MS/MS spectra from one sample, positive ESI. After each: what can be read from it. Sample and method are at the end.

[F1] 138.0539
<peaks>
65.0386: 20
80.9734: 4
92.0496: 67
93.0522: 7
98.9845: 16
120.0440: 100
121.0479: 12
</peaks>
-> Putatively 2-Aminobenzoic acid (C7H7NO2, [M+H]+): Nc1ccccc1C(=O)O. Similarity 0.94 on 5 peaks. It comes off at 780 s.
Peak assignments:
- 120.0440 = C7H6NO+
- 92.0496 = C6H6N+
- 65.0386 = C5H5+

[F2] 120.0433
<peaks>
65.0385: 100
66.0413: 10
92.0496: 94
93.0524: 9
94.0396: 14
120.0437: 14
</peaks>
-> 2-Aminobenzoic acid, Nc1ccccc1C(=O)O; C7H7NO2, [M+H-H2O]+. No standard was run. It comes off at 780 s.
Peak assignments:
- 120.0437 = precursor
- 92.0496 = C6H6N+
- 65.0385 = C5H5+
Chance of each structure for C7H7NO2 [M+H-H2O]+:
- 2-Aminobenzoic acid, Nc1ccccc1C(=O)O 94%
- not listed 6%

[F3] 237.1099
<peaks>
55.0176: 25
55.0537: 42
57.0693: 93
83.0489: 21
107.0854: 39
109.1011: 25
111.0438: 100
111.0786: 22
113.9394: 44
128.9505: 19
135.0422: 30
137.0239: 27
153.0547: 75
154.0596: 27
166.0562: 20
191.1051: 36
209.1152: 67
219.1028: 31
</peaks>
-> Ion formula C13H17O4+; adduct and structure open. It comes off at 788 s.
Peak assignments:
- 219.1028 = C13H15O3+
- 153.0547 = C8H9O3+
- 137.0239 = C7H5O3+
- 111.0438 = C6H7O2+
- 109.1011 = C8H13+
- 107.0854 = C8H11+
- 83.0489 = C5H7O+
- 57.0693 = C4H9+
- 55.0537 = C4H7+
- 55.0176 = C3H3O+

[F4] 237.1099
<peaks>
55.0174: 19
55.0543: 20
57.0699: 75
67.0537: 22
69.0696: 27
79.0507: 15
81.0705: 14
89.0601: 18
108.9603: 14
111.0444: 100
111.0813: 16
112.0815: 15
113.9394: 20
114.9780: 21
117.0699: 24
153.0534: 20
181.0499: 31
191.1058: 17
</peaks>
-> Ion formula C13H17O4+; adduct and structure open. It comes off at 793 s.
Peak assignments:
- 181.0499 = C9H9O4+
- 117.0699 = C9H9+
- 111.0813 = C7H11O+
- 111.0444 = C6H7O2+
- 89.0601 = C4H9O2+
- 81.0705 = C6H9+
- 69.0696 = C5H9+
- 67.0537 = C5H7+
- 57.0699 = C4H9+
- 55.0543 = C4H7+
- 55.0174 = C3H3O+
Chance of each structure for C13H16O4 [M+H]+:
- O=C1CCCC(=O)C1CC1C(=O)CCCC1=O 29%
- CC(=O)OC1C2COC(O2)C2C3C=CC(C3)C12 5%
- 3-[(5Z)-5-(2-oxooxolan-3-ylidene)pentylidene]oxolan-2-one, O=C1OCCC1=CCCCC=C1CCOC1=O 4%
- not listed 62%

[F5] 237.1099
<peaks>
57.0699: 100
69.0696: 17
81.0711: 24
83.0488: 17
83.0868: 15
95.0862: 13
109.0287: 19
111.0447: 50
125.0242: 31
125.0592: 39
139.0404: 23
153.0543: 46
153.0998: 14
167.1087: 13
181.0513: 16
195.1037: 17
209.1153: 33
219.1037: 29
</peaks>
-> Ion formula C13H17O4+; adduct and structure open. It comes off at 785 s.
Peak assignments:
- 153.0543 = C8H9O3+
- 125.0592 = C7H9O2+
- 125.0242 = C6H5O3+
- 111.0447 = C6H7O2+
- 109.0287 = C6H5O2+
- 95.0862 = C7H11+
- 83.0488 = C5H7O+
- 69.0696 = C5H9+
- 57.0699 = C4H9+
Chance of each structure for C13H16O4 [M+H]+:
- COc1cc2c(cc1OC)C(=O)CC(C)(C)O2 10%
- not listed 90%

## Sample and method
Source: Streptomyces sp.
Study design: An endophytic Streptomyces strain from Citrus was cultured in two media and analysed by LC-MS for molecular networking. Culture broth (Meio) and mycelium (Micelio) extracts, some with XAD resin, were compared.
Strain: CBMAI 2043
Material: culture broth
Study: Endophytic Streptomyces sp. CBMAI 2043
Keywords: Streptomyces, endophytic, Citrus
